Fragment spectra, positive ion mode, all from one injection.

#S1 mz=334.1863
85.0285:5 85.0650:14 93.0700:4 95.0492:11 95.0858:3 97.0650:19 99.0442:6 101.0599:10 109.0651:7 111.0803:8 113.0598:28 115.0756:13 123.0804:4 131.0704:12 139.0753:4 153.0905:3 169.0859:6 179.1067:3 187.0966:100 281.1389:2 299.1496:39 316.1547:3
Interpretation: Ion C15H28NO7+, likely [M+NH4]+ of C15H24O7; structure open. Confidence 0.99. RT = 5.2 min.
Assigned peaks: 299.1496: C15H23O6+; 187.0966: C9H15O4+; 169.0859: C9H13O3+; 139.0753: C8H11O2+; 131.0704: C6H11O3+; 115.0756: C6H11O2+; 113.0598: C6H9O2+; 111.0803: C7H11O+; 109.0651: C7H9O+; 101.0599: C5H9O2+; 99.0442: C5H7O2+; 97.0650: C6H9O+; 95.0492: C6H7O+; 93.0700: C7H9+; 85.0650: C5H9O+; 85.0285: C4H5O2+

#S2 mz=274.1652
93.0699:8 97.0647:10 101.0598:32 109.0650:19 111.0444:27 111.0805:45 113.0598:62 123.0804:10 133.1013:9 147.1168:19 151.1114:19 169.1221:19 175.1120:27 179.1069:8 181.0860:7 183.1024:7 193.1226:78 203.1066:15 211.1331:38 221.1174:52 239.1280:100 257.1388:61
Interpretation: Ion C13H24NO5+, likely [M+NH4]+ of C13H20O5; structure open. Confidence 0.98. RT = 5.2 min.
Assigned peaks: 257.1388: C13H21O5+; 239.1280: C13H19O4+; 221.1174: C13H17O3+; 211.1331: C12H19O3+; 203.1066: C13H15O2+; 193.1226: C12H17O2+; 183.1024: C10H15O3+; 181.0860: C10H13O3+; 179.1069: C11H15O2+; 175.1120: C12H15O+; 169.1221: C10H17O2+; 151.1114: C10H15O+; 147.1168: C11H15+; 133.1013: C10H13+; 113.0598: C6H9O2+; 111.0805: C7H11O+; 111.0444: C6H7O2+; 109.0650: C7H9O+; 101.0598: C5H9O2+; 97.0647: C6H9O+; 93.0699: C7H9+
Possible structures for C13H20O5 [M+NH4]+ (probability): 0.37 CC1CC(C)(C2OC(=O)C(C)C(O)C2C)OC1=O; 0.08 CC(=O)C1(C)CC2(O)CC(C)(C(C)=O)OC2(C)O1; 0.55 none of these

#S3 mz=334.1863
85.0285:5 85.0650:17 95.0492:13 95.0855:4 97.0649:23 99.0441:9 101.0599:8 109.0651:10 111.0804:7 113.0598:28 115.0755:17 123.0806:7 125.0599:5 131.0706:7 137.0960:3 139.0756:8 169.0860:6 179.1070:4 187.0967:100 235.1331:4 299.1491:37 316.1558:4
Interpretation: Ion C15H28NO7+, likely [M+NH4]+ of C15H24O7; structure open. Confidence 0.98. RT = 5.0 min.
Assigned peaks: 299.1491: C15H23O6+; 187.0967: C9H15O4+; 169.0860: C9H13O3+; 139.0756: C8H11O2+; 131.0706: C6H11O3+; 125.0599: C7H9O2+; 115.0755: C6H11O2+; 113.0598: C6H9O2+; 111.0804: C7H11O+; 109.0651: C7H9O+; 101.0599: C5H9O2+; 99.0441: C5H7O2+; 97.0649: C6H9O+; 95.0855: C7H11+; 95.0492: C6H7O+; 85.0650: C5H9O+; 85.0285: C4H5O2+

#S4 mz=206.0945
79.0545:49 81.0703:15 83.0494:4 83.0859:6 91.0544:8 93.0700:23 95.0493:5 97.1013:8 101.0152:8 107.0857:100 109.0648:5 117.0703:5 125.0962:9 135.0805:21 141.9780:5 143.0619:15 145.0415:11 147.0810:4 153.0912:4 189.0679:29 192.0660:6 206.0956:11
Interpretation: Composition C9H17ClNO2+; not identified further. Confidence 0.96. RT = 4.7 min.
Assigned peaks: 206.0956: C9H17ClNO2+ precursor; 189.0679: C9H14ClO2+; 145.0415: C7H10ClO+; 143.0619: C8H12Cl+; 125.0962: C8H13O+; 109.0648: C7H9O+; 107.0857: C8H11+; 101.0152: C5H6Cl+; 97.1013: C7H13+; 95.0493: C6H7O+; 93.0700: C7H9+; 91.0544: C7H7+; 83.0859: C6H11+; 83.0494: C5H7O+; 81.0703: C6H9+; 79.0545: C6H7+

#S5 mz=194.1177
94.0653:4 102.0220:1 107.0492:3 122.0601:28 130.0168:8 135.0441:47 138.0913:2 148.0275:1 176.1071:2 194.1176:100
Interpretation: Composition C11H16NO2+; not identified further. Confidence 1.00. RT = 5.3 min.
Assigned peaks: 194.1176: C11H16NO2+ precursor; 135.0441: C8H7O2+; 122.0601: C7H8NO+; 107.0492: C7H7O+; 94.0653: C6H8N+
Possible structures for C11H16NO2 [M]+ (probability): 0.30 (4-carboxyphenyl)methyl-trimethylazanium, C[N+](C)(C)Cc1ccc(C(=O)O)cc1; 0.70 none of these

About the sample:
Source given for the study: environmental samples
MS platform: Q Exactive
Study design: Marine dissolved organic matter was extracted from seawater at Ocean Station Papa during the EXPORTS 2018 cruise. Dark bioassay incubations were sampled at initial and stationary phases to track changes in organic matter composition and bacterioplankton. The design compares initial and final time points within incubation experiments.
Setting: dark incubation experiment
Material: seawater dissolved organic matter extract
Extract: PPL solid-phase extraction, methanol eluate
Time: initial
Data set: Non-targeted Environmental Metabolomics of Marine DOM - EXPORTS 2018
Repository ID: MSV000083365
